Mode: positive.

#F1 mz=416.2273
416.228 | 64 C20H34NO8+ (precursor); 217.126 | 13; 216.123 | 100 C10H18NO4+; 202.107 | 73 C9H16NO4+; 159.065 | 24 C7H11O4+; 145.049 | 14 C6H9O4+; 123.117 | 43 C9H15+; 102.092 | 10 C5H12NO+;
84.081 | 9 C5H10N+; 81.070 | 13 C6H9+
-> C20H34NO8+; most likely C20H33NO8 as [M+H]+. No structure assigned. Confidence 0.96. RT = 2.2 min

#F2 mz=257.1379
185.081 | 15 C9H13O4+ loss of C4H8O; 183.102 | 8 C10H15O3+ loss of C3H6O2; 165.091 | 39 C10H13O2+ loss of C3H8O3; 163.075 | 8 C10H11O2+ loss of C3H10O3; 153.055 | 7 C8H9O3+; 138.063 | 11; 137.060 | 100 C8H9O2+; 134.068 | 7;
133.065 | 65 C9H9O+; 105.070 | 16 C8H9+
-> C13H21O5+; most likely C13H20O5 as [M+H]+. No structure assigned. Confidence 0.97. RT = 1.9 min.
Possible structures for C13H20O5 [M+H]+ (probability): 2-[4-(3-Hydroxypropyl)-2-methoxyphenoxy]-1,3-propanediol, COc1cc(CCCO)ccc1OC(CO)CO 18%; something else 82%

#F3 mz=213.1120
213.112 | 65 C11H17O4+ (precursor); 195.103 | 24; 167.070 | 100 C9H11O3+ loss of C2H6O; 163.075 | 35 C10H11O2+ loss of CH6O2; 155.107 | 33 C9H15O2+ loss of C2H2O2; 135.081 | 19; 111.081 | 17 C7H11O+; 107.049 | 40 C7H7O+;
95.086 | 34 C7H11+; 83.086 | 22 C6H11+
-> Ion formula C11H17O4+; adduct and structure open. Likely class: Phenols. Confidence 1.00. RT = 2.3 min

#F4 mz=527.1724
527.173 | 100 C22H32NaO13+ (precursor); 318.087 | 5; 317.143 | 5; 317.084 | 37 C11H18NaO9+; 283.156 | 4; 267.157 | 4 C13H24NaO4+; 233.078 | 6 C11H14NaO4+; 163.075 | 7 C10H11O2+;
151.076 | 5 C9H11O2+; 137.060 | 5 C8H9O2+
-> C22H32NaO13+; most likely C22H32O13 as [M+Na]+. No structure assigned. Confidence 0.98. RT = 2.3 min.
Possible structures for C22H32O13 [M+Na]+ (probability): COc1cc(C=CCO)cc(OC)c1OC1OC(COC2OCC(O)(CO)C2O)C(O)C(O)C1O 18%; something else 82%

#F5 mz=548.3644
503.308 | 19 C22H47O12+ loss of C2H7N; 365.084 | 17; 320.101 | 21; 249.112 | 30 C14H17O4+; 206.058 | 17 C11H10O4+•; 181.049 | 23 C9H9O4+; 177.112 | 30 C8H17O4+; 133.086 | 87 C6H13O3+;
89.060 | 100 C4H9O2+; 85.029 | 17 C4H5O2+
-> C24H54NO12+; most likely C24H50O12 as [M+NH4]+. No structure assigned. Likely class: Organooxygen compounds. Confidence 0.91. RT = 2.4 min

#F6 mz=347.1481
301.106 | 28 C17H17O5+ loss of C2H6O; 253.085 | 20 C16H13O3+ loss of C3H10O3; 211.075 | 86 C14H11O2+; 181.086 | 79 C10H13O3+; 175.075 | 100 C11H11O2+; 167.070 | 80 C9H11O3+; 153.055 | 19 C8H9O3+; 149.060 | 27 C9H9O2+;
147.044 | 34 C9H7O2+; 137.060 | 24 C8H9O2+
-> Ion formula C19H23O6+; adduct and structure open. Confidence 0.99. RT = 2.1 min

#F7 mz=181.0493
181.049 | 100 C9H9O4+ (precursor); 171.065 | 20; 155.070 | 13; 140.047 | 10 C7H8O3+•; 125.060 | 5 C7H9O2+ loss of C2O2; 123.044 | 39 C7H7O2+ loss of C2H2O2; 110.037 | 4 C6H6O2+•; 97.065 | 5 C6H9O+ loss of C3O3;
95.050 | 28 C6H7O+ loss of C3H2O3; 85.029 | 7 C4H5O2+ loss of C5H4O2
-> Ion formula C9H9O4+; adduct and structure open. Possibly formed in the source. Confidence 1.00. RT = 2.4 min

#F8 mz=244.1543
156.110 | 12; 155.107 | 100 C9H15O2+ loss of C3H7NO2; 137.096 | 24 C9H13O+; 125.096 | 8; 119.086 | 15 C9H11+; 109.101 | 17 C8H13+; 97.102 | 7 C7H13+; 95.086 | 34 C7H11+;
93.070 | 9 C7H9+; 90.055 | 11 C3H8NO2+
-> Ion formula C12H22NO4+; adduct and structure open. Confidence 1.00. RT = 3.2 min

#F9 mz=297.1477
280.141 | 28; 279.137 | 100 C19H19O2+ loss of H2O; 261.127 | 40 C19H17O+ loss of 2 H2O; 238.095 | 24; 237.091 | 98 C16H13O2+ loss of C3H8O; 223.075 | 30 C15H11O2+ loss of C4H10O; 211.075 | 43 C14H11O2+ loss of C5H10O; 133.065 | 59 C9H9O+;
131.049 | 25 C9H7O+; 107.049 | 26 C7H7O+
-> C19H21O3+; most likely C19H20O3 as [M+H]+. No structure assigned. Confidence 0.98. RT = 2.5 min

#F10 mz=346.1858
275.104 | 7; 253.086 | 9; 251.106 | 5; 225.091 | 7; 211.075 | 48; 149.096 | 37 C10H13O+; 145.049 | 6 C6H9O4+; 108.053 | 8;
107.049 | 100 C7H7O+; 85.029 | 17 C4H5O2+
-> C16H28NO7+; most likely C16H24O7 as [M+NH4]+. No structure assigned. Confidence 0.99. RT = 2.2 min.
Possible structures for C16H24O7 [M+NH4]+ (probability): Rhododendrin, CC(CCc1ccc(O)cc1)OC1OC(CO)C(O)C(O)C1O 46%; CC(O)CCc1ccc(OC2OC(CO)C(O)C(O)C2O)cc1 17%; something else 37%

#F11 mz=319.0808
168.037 | 11; 167.034 | 100 C8H7O4+; 165.055 | 13 C9H9O3+; 147.044 | 19 C9H7O2+; 123.044 | 15 C7H7O2+; 107.049 | 4 C7H7O+; 99.044 | 10 C5H7O2+
-> C16H15O7+; most likely C16H14O7 as [M+H]+. No structure assigned. Likely class: Flavonoids. Confidence 0.99. RT = 2.8 min.
Possible structures for C16H14O7 [M+H]+ (probability): O=Cc1c(O)cc(O)c2c1OC(c1ccc(O)c(O)c1)C(O)C2 9%; O=Cc1c(O)cc2c(c1O)CC(O)C(c1ccc(O)c(O)c1)O2 8%; something else 83%

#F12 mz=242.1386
242.138 | 22 C12H20NO4+ (precursor); 207.138 | 9; 197.136 | 16; 196.133 | 100 C11H18NO2+ loss of CH2O2; 168.138 | 25 C10H18NO+ loss of C2H2O3; 133.101 | 6 C10H13+; 123.117 | 14 C9H15+; 123.081 | 8;
95.086 | 7 C7H11+; 81.070 | 8 C6H9+
-> C12H20NO4+; most likely C12H19NO4 as [M+H]+. No structure assigned. Confidence 0.80. RT = 3.0 min.
Possible structures for C12H19NO4 [M+H]+ (probability): CCC(C)(C)C(=O)C(=O)N1CCCC1C(=O)O 7%; CCCCCCC(=O)N1C(=O)CCC1C(=O)O (in silico) 4%; something else 89%

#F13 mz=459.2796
177.112 | 12 C8H17O4+; 133.086 | 58 C6H13O3+; 90.064 | 5; 89.060 | 100 C4H9O2+; 87.045 | 7
-> Best structure, with high confidence: decaethylene glycol, OCCOCCOCCOCCOCCOCCOCCOCCOCCOCCO (C20H42O11, [M+H]+). Likely class: Organooxygen compounds. Confidence 0.91. RT = 2.3 min.
Possible structures for C20H42O11 [M+H]+ (probability): decaethylene glycol, OCCOCCOCCOCCOCCOCCOCCOCCOCCOCCO 91%; something else 9%

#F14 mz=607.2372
325.091 | 5 C15H17O8+; 266.147 | 5; 265.143 | 23 C15H21O4+; 199.060 | 6 C9H11O5+; 193.086 | 5 C11H13O3+; 182.053 | 10; 181.049 | 100 C9H9O4+
-> Ion formula C30H39O13+; adduct and structure open. Confidence 0.98. RT = 3.0 min

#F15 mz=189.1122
189.112 | 40 C9H17O4+ (precursor); 135.080 | 10; 133.101 | 14; 126.100 | 11; 125.096 | 98; 107.086 | 26 C8H11+ loss of CH6O4; 98.105 | 8; 97.102 | 100 C7H13+ loss of C2H4O4;
83.086 | 30 C6H11+; 81.070 | 9 C6H9+
-> C9H17O4+; most likely C9H16O4 as [M+H]+. No structure assigned. Confidence 0.95. RT = 2.8 min.
Possible structures for C9H16O4 [M+H]+ (probability): Azelaic acid, O=C(O)CCCCCCCC(=O)O 49%; 3-ethylheptanedioic acid, CCC(CCCC(=O)O)CC(=O)O 3%; 3,4-dimethylheptanedioic acid, CC(CCC(=O)O)C(C)CC(=O)O 3%; something else 45%

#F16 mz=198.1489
198.149 | 100 C11H20NO2+ (precursor); 155.070 | 11; 140.047 | 46; 128.951 | 7; 123.044 | 8; 107.049 | 8 C7H7O+ loss of C4H13NO; 98.060 | 9 C5H8NO+; 95.086 | 10 C7H11+;
95.050 | 13 C6H7O+; 86.061 | 50 C4H8NO+
-> Ion formula C11H20NO2+; adduct and structure open. Confidence 0.99. RT = 3.4 min

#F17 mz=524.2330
281.102 | 8 C14H17O6+; 227.091 | 10 C11H15O5+; 209.081 | 15 C11H13O4+; 196.105 | 14; 195.102 | 100 C11H15O3+; 186.084 | 8; 185.081 | 66 C9H13O4+; 167.070 | 11 C9H11O3+;
163.075 | 8 C10H11O2+; 153.055 | 10 C8H9O3+
-> C22H38NO13+; most likely C22H34O13 as [M+NH4]+. No structure assigned. Confidence 0.99. RT = 1.9 min

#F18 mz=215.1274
197.117 | 7 C11H17O3+ loss of H2O; 152.079 | 12; 151.075 | 100 C9H11O2+ loss of C2H8O2; 133.065 | 7 C9H9O+ loss of C2H10O3; 124.084 | 9; 123.081 | 94; 105.070 | 20 C8H9+; 95.086 | 22 C7H11+;
81.070 | 7 C6H9+; 79.055 | 6 C6H7+
-> Ion formula C11H19O4+; adduct and structure open. Confidence 1.00. RT = 3.2 min

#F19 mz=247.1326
247.133 | 89 C15H19O3+ (precursor); 211.112 | 36 C15H15O+ loss of 2 H2O; 199.112 | 100 C14H15O+ loss of CH4O2; 188.110 | 48; 159.080 | 62 C11H11O+ loss of C4H8O2; 145.101 | 40 C11H13+; 131.085 | 37 C10H11+; 123.081 | 63;
119.086 | 39 C9H11+; 95.050 | 56 C6H7O+
-> Ion formula C15H19O3+; adduct and structure open. Confidence 1.00. RT = 2.1 min

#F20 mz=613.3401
613.340 | 100 C26H54NaO14+ (precursor); 417.154 | 7; 256.105 | 2; 255.101 | 15 C16H15O3+; 235.096 | 2 C13H15O4+; 233.080 | 4 C13H13O4+; 213.091 | 5 C14H13O2+; 181.049 | 17 C9H9O4+;
167.070 | 9 C9H11O3+; 85.029 | 1 C4H5O2+
-> Best structure, with high confidence: HO-PEG13-OH, OCCOCCOCCOCCOCCOCCOCCOCCOCCOCCOCCOCCOCCO (C26H54O14, [M+Na]+). This ion alone may not settle the call. Confidence 0.91. RT = 2.5 min

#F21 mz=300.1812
283.153 | 47 C15H23O5+ loss of NH3; 266.147 | 22; 265.143 | 100 C15H21O4+ loss of H2O + NH3; 247.133 | 45 C15H19O3+ loss of 2 H2O + NH3; 223.133 | 67 C13H19O3+ loss of C2H7NO2; 205.122 | 29 C13H17O2+ loss of C2H9NO3; 183.102 | 41 C10H15O3+; 137.096 | 24 C9H13O+;
101.060 | 23 C5H9O2+; 99.044 | 48 C5H7O2+
-> C15H26NO5+; most likely C15H22O5 as [M+NH4]+. No structure assigned. Confidence 0.98. RT = 3.1 min

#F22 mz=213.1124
213.112 | 50 C11H17O4+ (precursor); 167.107 | 29 C10H15O2+ loss of CH2O2; 125.096 | 100; 121.103 | 28; 109.101 | 23 C8H13+; 107.086 | 46 C8H11+; 97.102 | 56 C7H13+; 93.070 | 24 C7H9+;
81.070 | 26 C6H9+; 79.056 | 26
-> Ion formula C11H17O4+; adduct and structure open. Confidence 1.00. RT = 3.1 min

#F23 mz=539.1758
325.092 | 6 C15H17O8+; 219.101 | 27 C13H15O3+; 199.060 | 7 C9H11O5+; 197.081 | 12 C10H13O4+; 189.091 | 4 C12H13O2+; 182.053 | 11; 181.049 | 100 C9H9O4+; 155.070 | 4 C8H11O3+;
151.039 | 6 C8H7O3+; 125.060 | 4 C7H9O2+
-> C25H31O13+; most likely C25H30O13 as [M+H]+. No structure assigned. Likely class: Tannins. Confidence 0.99. RT = 2.6 min.
Possible structures for C25H30O13 [M+H]+ (probability): COc1cc(C(=O)CCO)ccc1OC1OC(COC(=O)c2cc(OC)c(O)c(OC)c2)C(O)C(O)C1O (in silico) 9%; COc1cc(C(=O)CCOC2OC(COC(=O)c3cc(OC)c(O)c(OC)c3)C(O)C(O)C2O)ccc1O (in silico) 3%; something else 88%

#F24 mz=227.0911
227.091 | 29 C11H15O5+ (precursor); 209.081 | 45 C11H13O4+ loss of H2O; 178.062 | 54 C10H10O3+•; 169.122 | 26; 167.070 | 100 C9H11O3+ loss of C2H4O2; 153.091 | 25 C9H13O2+ loss of C2H2O3; 123.081 | 31; 109.065 | 35 C7H9O+;
99.044 | 71 C5H7O2+; 95.050 | 49 C6H7O+
-> Ion formula C11H15O5+; adduct and structure open. Confidence 0.99. RT = 1.9 min

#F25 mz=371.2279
177.112 | 14 C8H17O4+; 134.089 | 4; 133.086 | 62 C6H13O3+; 90.063 | 6; 89.060 | 100 C4H9O2+
-> Best structure, with high confidence: Octaethylene glycol, OCCOCCOCCOCCOCCOCCOCCOCCO (C16H34O9, [M+H]+). Likely class: Organooxygen compounds. Confidence 0.92. RT = 2.0 min.
Possible structures for C16H34O9 [M+H]+ (probability): Octaethylene glycol, OCCOCCOCCOCCOCCOCCOCCOCCO 92%; something else 8%

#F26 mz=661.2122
325.091 | 6 C15H17O8+; 301.107 | 8 C17H17O5+; 273.112 | 5 C16H17O4+; 199.060 | 6 C9H11O5+; 182.053 | 11; 181.049 | 100 C9H9O4+; 177.055 | 33 C10H9O3+; 155.070 | 5 C8H11O3+;
151.039 | 15 C8H7O3+; 149.060 | 6 C9H9O2+
-> Ion formula C32H37O15+; adduct and structure open. Confidence 0.98. RT = 2.9 min

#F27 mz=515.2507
209.153 | 14 C13H21O2+; 192.146 | 16; 191.143 | 100 C13H19O+; 151.039 | 24 C8H7O3+; 145.050 | 13 C6H9O4+; 137.096 | 39 C9H13O+; 133.101 | 83 C10H13+; 127.039 | 21 C6H7O3+;
107.086 | 17 C8H11+; 89.060 | 13 C4H9O2+
-> C25H39O11+; most likely C25H38O11 as [M+H]+. No structure assigned. Confidence 0.99. RT = 3.0 min.
Possible structures for C25H38O11 [M+H]+ (probability): CC1=CC(=O)CC(C)(C)C1C=CC(C)OC1OC(CO)C(O)C(OC(=O)CC(C)(O)CC(=O)O)C1O (in silico) 8%; CC1=CC(=O)CC(C)(C)C1C=CC(C)OC1OC(COC(=O)CC(C)(O)CC(=O)O)C(O)C(O)C1O (in silico) 7%; something else 85%

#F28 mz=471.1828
471.183 | 100 C20H32NaO11+ (precursor); 441.171 | 4; 303.143 | 5; 259.117 | 5 C12H19O6+; 259.079 | 5 C9H16NaO7+; 234.086 | 16 C11H15NaO4+•; 153.055 | 10 C8H9O3+; 133.086 | 5 C6H13O3+;
109.029 | 3 C6H5O2+; 89.060 | 6 C4H9O2+
-> C20H32NaO11+; most likely C20H32O11 as [M+Na]+. No structure assigned. Confidence 0.95. RT = 2.1 min.
Possible structures for C20H32O11 [M+Na]+ (probability): COc1cc(OC(CO)COC2OC(CO)C(O)C(O)C2O)c(OC)cc1CCCO 16%; COc1cc(CCCO)cc(OC)c1OC(CO)COC1OC(CO)C(O)C(O)C1O (in silico) 8%; something else 76%

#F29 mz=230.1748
230.175 | 10 C12H24NO3+ (precursor); 213.112 | 6; 185.173 | 15; 184.169 | 100 C11H22NO+ loss of CH2O2; 175.096 | 12; 166.159 | 8 C11H20N+ loss of CH2O2 + H2O; 157.086 | 5 C8H13O3+ loss of C4H11N; 111.081 | 8 C7H11O+;
83.086 | 14 C6H11+
-> C12H24NO3+; most likely C12H23NO3 as [M+H]+. No structure assigned. Likely class: Carboxylic acids and derivatives. Confidence 0.98. RT = 2.3 min

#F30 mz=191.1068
191.106 | 100 C12H15O2+ (precursor); 163.112 | 29 C11H15O+ loss of CO; 161.060 | 29 C10H9O2+ loss of C2H6; 147.117 | 24 C11H15+ loss of CO2; 145.101 | 91 C11H13+ loss of CH2O2; 133.101 | 53 C10H13+ loss of C2H2O2; 131.086 | 27 C10H11+ loss of C2H4O2; 119.087 | 25;
109.065 | 84 C7H9O+ loss of C5H6O; 105.070 | 45 C8H9+ loss of C4H6O2
-> Ion formula C12H15O2+; adduct and structure open. Confidence 1.00. RT = 3.1 min

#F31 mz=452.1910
256.105 | 21; 255.101 | 100 C16H15O3+; 214.094 | 7; 213.091 | 39 C14H13O2+; 85.029 | 7 C4H5O2+
-> Formula C22H26O9 ([M+NH4]+), rings plus double bonds: 10. No structure assigned. RT = 3.0 min

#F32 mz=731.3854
731.385 | 100 C39H49F2N8O4+ (precursor); 714.379 | 2; 713.375 | 5 C39H47F2N8O3+ loss of H2O; 181.049 | 2 C9H9O4+; 151.041 | 2; 81.035 | 1 C2H6FO2+
-> Best formula C39H48F2N8O4 as [M+H]+; not identified further. RT = 2.8 min

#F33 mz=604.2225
343.102 | 5 C15H19O9+; 325.092 | 7 C15H17O8+; 227.091 | 6 C11H15O5+; 209.081 | 6 C11H13O4+; 199.060 | 8 C9H11O5+; 182.053 | 11; 181.049 | 100 C9H9O4+; 177.054 | 7 C10H9O3+;
167.070 | 12 C9H11O3+; 155.070 | 5 C8H11O3+
-> C26H38NO15+; most likely C26H34O15 as [M+NH4]+. No structure assigned. Likely class: Tannins. Confidence 1.00. RT = 2.1 min.
Possible structures for C26H34O15 [M+NH4]+ (probability): COc1cc(C(=O)OCC2OC(OC(CO)C(O)c3cc(OC)c(O)c(OC)c3)C(O)C(O)C2O)cc(OC)c1O 45%; COc1cc(C(=O)OCC2OC(Oc3c(OC)cc(C(O)C(O)CO)cc3OC)C(O)C(O)C2O)cc(OC)c1O (in silico) 10%; something else 45%

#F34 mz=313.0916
295.081 | 6 C14H15O7+ loss of H2O; 237.091 | 5; 169.049 | 7 C8H9O4+; 152.042 | 10; 151.039 | 100 C8H7O3+; 149.060 | 8 C9H9O2+; 133.065 | 6 C9H9O+; 125.060 | 6 C7H9O2+;
107.049 | 11 C7H7O+; 81.034 | 7 C5H5O+
-> Ion formula C14H17O8+; adduct and structure open. Confidence 0.98. RT = 3.0 min

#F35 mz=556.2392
348.152 | 27; 347.149 | 100 C19H23O6+; 329.138 | 22 C19H21O5+; 301.107 | 15 C17H17O5+; 193.086 | 10 C11H13O3+; 181.086 | 37 C10H13O3+; 181.050 | 13 C9H9O4+; 175.075 | 37 C11H11O2+;
167.070 | 35 C9H11O3+; 85.029 | 9 C4H5O2+
-> C26H38NO12+; most likely C26H34O12 as [M+NH4]+. No structure assigned. Likely class: 2-arylbenzofuran flavonoids. Confidence 0.99. RT = 2.1 min

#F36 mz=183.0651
183.065 | 9 C9H11O4+ (precursor); 155.070 | 34 C8H11O3+ loss of CO; 154.062 | 7; 153.054 | 23 C8H9O3+ loss of CH2O; 140.047 | 26 C7H8O3+•; 125.060 | 11 C7H9O2+ loss of C2H2O2; 124.047 | 9; 123.044 | 100 C7H7O2+ loss of C2H4O2;
96.053 | 5; 95.050 | 69 C6H7O+ loss of C3H4O3
-> C9H11O4+; most likely C9H10O4 as [M+H]+. No structure assigned. Confidence 0.98. RT = 2.3 min.
Possible structures for C9H10O4 [M+H]+ (probability): Syringaldehyde, COc1cc(C=O)cc(OC)c1O 29%; 5-hydroxy-2,4-dimethoxybenzaldehyde, COc1cc(OC)c(C=O)cc1O 3%; 4-hydroxy-2,5-dimethoxybenzaldehyde, COc1cc(C=O)c(OC)cc1O 3%; something else 65%

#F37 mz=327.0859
327.086 | 43 C18H15O6+ (precursor); 217.049 | 7 C12H9O4+; 205.049 | 15 C11H9O4+; 189.055 | 8 C11H9O3+; 177.055 | 8 C10H9O3+; 176.042 | 14; 175.039 | 100 C10H7O3+; 163.039 | 17 C9H7O3+;
147.044 | 18 C9H7O2+; 123.044 | 13 C7H7O2+
-> Ion formula C18H15O6+; adduct and structure open. Likely class: Flavonoids. Confidence 1.00. RT = 2.4 min

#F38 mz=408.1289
278.161 | 67; 276.134 | 8; 268.081 | 32 C12H14NO6+; 250.071 | 45 C12H12NO5+; 127.039 | 12 C6H7O3+; 124.039 | 100 C6H6NO2+; 109.029 | 23 C6H5O2+; 106.029 | 74 C6H4NO+;
85.029 | 12 C4H5O2+; 81.034 | 15 C5H5O+
-> C19H22NO9+; most likely C19H21NO9 as [M+H]+. No structure assigned. Likely class: Organooxygen compounds. Confidence 0.96. RT = 2.1 min.
Possible structures for C19H21NO9 [M+H]+ (probability): COc1cc(O)ccc1OC1OC(COC(=O)c2cccnc2)C(O)C(O)C1O (in silico) 7%; COc1cc(OC2OC(COC(=O)c3cccnc3)C(O)C(O)C2O)ccc1O (in silico) 3%; something else 90%

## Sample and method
Organism: Homo sapiens
Acquired on: Q Exactive
Study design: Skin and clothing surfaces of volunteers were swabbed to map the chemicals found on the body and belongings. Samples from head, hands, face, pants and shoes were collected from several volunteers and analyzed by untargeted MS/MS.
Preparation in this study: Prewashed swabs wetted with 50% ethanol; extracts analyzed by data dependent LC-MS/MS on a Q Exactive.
Extract: 50% ethanol swab
Material: skin and surface swab
Study: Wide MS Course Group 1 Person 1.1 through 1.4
